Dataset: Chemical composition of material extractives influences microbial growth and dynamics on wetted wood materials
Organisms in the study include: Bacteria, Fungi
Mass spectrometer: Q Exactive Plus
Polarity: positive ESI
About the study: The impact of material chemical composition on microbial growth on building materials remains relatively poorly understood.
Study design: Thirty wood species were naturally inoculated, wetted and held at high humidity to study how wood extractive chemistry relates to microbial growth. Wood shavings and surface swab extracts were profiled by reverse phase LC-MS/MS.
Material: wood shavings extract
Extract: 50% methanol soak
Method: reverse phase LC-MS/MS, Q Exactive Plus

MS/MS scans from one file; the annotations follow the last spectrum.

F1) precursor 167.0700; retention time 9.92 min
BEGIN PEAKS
  59.0491/5 "C3H7O+ (C6H4O2 lost)"
  73.0646/19
  77.0382/1
  79.0541/18 "C6H7+ (C3H4O3 lost)"
  81.0698/2
  84.9592/5
  89.0592/1
  107.0489/37 "C7H7O+ (C2H4O2 lost)"
  107.0851/2
  108.9610/2
  109.0646/2 "C7H9O+ (C2H2O2 lost)"
  111.0202/2
  121.0639/2 "C8H9O+ (CH2O2 lost)"
  124.0517/10 "C7H8O2+•"
  125.0593/3 "C7H9O2+ (C2H2O lost)"
  125.9636/1
  126.9717/1
  137.0595/39 "C8H9O2+ (CH2O lost)"
  138.0630/2
  139.0752/13 "C8H11O2+ (CO lost)"
  142.9668/2
  149.0233/2
  149.0585/1
  149.0952/2
  151.0962/1
  152.0461/4
  167.0700/100 "precursor"
END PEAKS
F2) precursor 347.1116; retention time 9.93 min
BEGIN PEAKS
  75.0260/43
  99.0440/8 "C5H7O2+"
  107.0489/14 "C7H7O+"
  119.0490/16 "C8H7O+"
  133.0282/74 "C8H5O2+"
  137.0600/13 "C8H9O2+"
  147.0439/43 "C9H7O2+"
  153.0543/57 "C8H9O3+ (C10H10O4 lost)"
  155.0700/9 "C8H11O3+ (C10H8O4 lost)"
  165.0544/74 "C9H9O3+ (C9H10O4 lost)"
  167.0336/72 "C8H7O4+ (C10H12O3 lost)"
  167.0700/86 "C9H11O3+ (C9H8O4 lost)"
  177.0544/21 "C10H9O3+ (C8H10O4 lost)"
  179.0699/92 "C10H11O3+ (C8H8O4 lost)"
  180.0764/10
  183.0650/11 "C9H11O4+ (C9H8O3 lost)"
  193.0493/100 "C10H9O4+ (C8H10O3 lost)"
  193.0851/12 "C11H13O3+ (C7H6O4 lost)"
  199.0753/22 "C13H11O2+ (C5H8O5 lost)"
  207.0653/15 "C11H11O4+ (C7H8O3 lost)"
  209.0599/11 "C14H9O2+ (C4H10O5 lost)"
  223.0392/10
  227.0700/36 "C14H11O3+ (C4H8O4 lost)"
  231.1012/24 "C14H15O3+ (C4H4O4 lost)"
  237.0546/9 "C15H9O3+ (C3H10O4 lost)"
  241.0853/17 "C15H13O3+ (C3H6O4 lost)"
  255.0649/41 "C15H11O4+ (C3H8O3 lost)"
  259.0963/75 "C15H15O4+ (C3H4O3 lost)"
  269.0807/13 "C16H13O4+ (C2H6O3 lost)"
  286.2190/30
  287.0910/87 "C16H15O5+ (C2H4O2 lost)"
  288.0957/12
  291.1228/9 "C16H19O5+ (C2O2 lost)"
  315.0856/16 "C17H15O6+ (CH4O lost)"
  319.1164/50 "C17H19O6+ (CO lost)"
  347.1114/26 "precursor"
END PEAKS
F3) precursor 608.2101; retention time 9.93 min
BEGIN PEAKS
  107.0490/16 "C7H7O+"
  111.0436/4
  123.0438/35 "C7H7O2+"
  125.0598/4
  135.0436/47 "C8H7O2+"
  137.0232/3
  137.0594/100 "C8H9O2+"
  139.0387/61 "C7H7O3+"
  149.0592/4
  153.0545/74 "C8H9O3+"
  163.0387/39 "C9H7O3+"
  165.0546/3
  167.0700/53 "C9H11O3+"
  177.0546/15 "C10H9O3+"
  179.0706/7 "C10H11O3+"
  193.0850/3
  217.0493/13 "C12H9O4+"
  231.0648/35 "C13H11O4+"
  245.0807/30 "C14H13O4+"
  255.0652/9 "C15H11O4+"
  259.0601/20 "C14H11O5+"
  269.0813/4
  271.0590/4 "C15H11O5+"
  273.0752/16 "C15H13O5+"
  283.0599/4 "C16H11O5+"
  285.0750/24 "C16H13O5+"
  286.0798/3
  287.0912/12 "C16H15O5+"
  289.0699/13 "C15H13O6+"
  297.0753/7 "C17H13O5+"
  303.0859/8 "C16H15O6+"
  304.0889/3
  307.0572/10
  325.0678/4
  425.1241/11 "C23H21O8+ (C9H13NO3 lost)"
  439.1381/33 "C24H23O8+ (C8H11NO3 lost)"
END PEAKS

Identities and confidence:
F1 (167.0700): The ion is C9H11O3+. (p = 1.00) Co-elutes with F2, which gives this ion as a fragment: possibly formed in the source.
F2 (347.1116): Ion C18H19O7+, likely [M+H]+ of C18H18O7; structure open. (p = 0.99)
F3 (608.2101): Ion C32H34NO11+, likely [M+NH4]+ of C32H30O11; structure open. (p = 0.99)
